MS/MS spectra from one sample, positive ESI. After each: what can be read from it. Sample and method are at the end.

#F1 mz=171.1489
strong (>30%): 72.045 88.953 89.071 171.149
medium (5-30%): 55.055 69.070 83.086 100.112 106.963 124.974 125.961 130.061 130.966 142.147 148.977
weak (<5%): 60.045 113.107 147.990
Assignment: C9H19N2O+; most likely C9H18N2O as [M+H]+. No structure assigned. Confidence 0.90. RT = 3.4 min.
Candidates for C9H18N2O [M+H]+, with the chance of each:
- 3-Cyclohexyl-1,1-dimethylurea, CN(C)C(=O)NC1CCCCC1, p=33%
- 1-Cyclohexyl-3-ethylurea, CCNC(=O)NC1CCCCC1, p=4%
- other, p=63%
Peaks:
- 55.055 = C4H7+
- 69.070 = C5H9+
- 72.045 = C3H6NO+ loss of C6H13N
- 83.086 = C6H11+ loss of C3H8N2O
- 89.071 = C3H9N2O+ loss of C6H10
- 100.112 = C6H14N+ loss of C3H5NO
- 171.149 = precursor

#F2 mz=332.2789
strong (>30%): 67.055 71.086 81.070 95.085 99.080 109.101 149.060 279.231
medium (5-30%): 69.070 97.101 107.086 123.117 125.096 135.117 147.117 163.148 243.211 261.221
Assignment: C18H38NO4+; most likely C18H34O4 as [M+NH4]+. No structure assigned. Confidence 0.98. RT = 3.4 min.
Peaks:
- 67.055 = C5H7+
- 69.070 = C5H9+
- 71.086 = C5H11+
- 81.070 = C6H9+
- 95.085 = C7H11+
- 97.101 = C7H13+
- 99.080 = C6H11O+
- 107.086 = C8H11+
- 109.101 = C8H13+
- 123.117 = C9H15+
- 125.096 = C8H13O+
- 135.117 = C10H15+
- 147.117 = C11H15+
- 163.148 = C12H19+
- 243.211 = C18H27+ loss of H11NO4
- 261.221 = C18H29O+ loss of H9NO3
- 279.231 = C18H31O2+ loss of 2 H2O + NH3

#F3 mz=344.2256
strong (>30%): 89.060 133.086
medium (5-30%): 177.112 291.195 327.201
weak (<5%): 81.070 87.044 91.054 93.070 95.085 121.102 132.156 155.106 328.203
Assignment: heptaethylene glycol, OCCOCCOCCOCCOCCOCCOCCO; C14H30O8, [M+NH4]+. No standard was run. Class: Organooxygen compounds. Confidence 0.94. RT = 3.5 min.
Candidates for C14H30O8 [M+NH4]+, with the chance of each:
- heptaethylene glycol, OCCOCCOCCOCCOCCOCCOCCO, p=94%
- other, p=6%
Peaks:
- 81.070 = C6H9+
- 89.060 = C4H9O2+
- 95.085 = C7H11+
- 133.086 = C6H13O3+
- 177.112 = C8H17O4+
- 327.201 = C14H31O8+ loss of NH3

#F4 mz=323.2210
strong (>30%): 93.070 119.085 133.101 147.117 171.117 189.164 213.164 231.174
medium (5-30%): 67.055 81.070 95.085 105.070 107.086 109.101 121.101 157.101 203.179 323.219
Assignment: Composition C19H31O4+; not identified further. Confidence 1.00. RT = 3.5 min.
Peaks:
- 67.055 = C5H7+
- 81.070 = C6H9+
- 93.070 = C7H9+
- 95.085 = C7H11+
- 105.070 = C8H9+
- 107.086 = C8H11+
- 109.101 = C8H13+
- 119.085 = C9H11+
- 121.101 = C9H13+
- 133.101 = C10H13+
- 147.117 = C11H15+
- 157.101 = C12H13+
- 171.117 = C13H15+
- 189.164 = C14H21+
- 203.179 = C15H23+
- 213.164 = C16H21+
- 231.174 = C16H23O+ loss of C3H8O3
- 323.219 = precursor

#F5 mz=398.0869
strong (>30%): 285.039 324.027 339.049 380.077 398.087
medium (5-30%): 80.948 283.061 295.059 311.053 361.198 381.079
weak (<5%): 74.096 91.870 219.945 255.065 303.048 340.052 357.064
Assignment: Composition C20H16NO8+; not identified further. Confidence 0.95. RT = 3.5 min.
Peaks:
- 255.065 = C15H11O4+
- 283.061 = C16H11O5+
- 285.039 = C15H9O6+
- 295.059 = C17H11O5+
- 339.049 = C18H11O7+ loss of C2H5NO
- 380.077 = C20H14NO7+ loss of H2O
- 398.087 = precursor

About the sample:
Source given for the study: environmental samples
Mass spectrometer: Q Exactive
Preparation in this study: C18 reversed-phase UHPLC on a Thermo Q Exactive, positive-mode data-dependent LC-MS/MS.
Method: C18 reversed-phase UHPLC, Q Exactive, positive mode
Dataset: EMP 500 Metabolomics
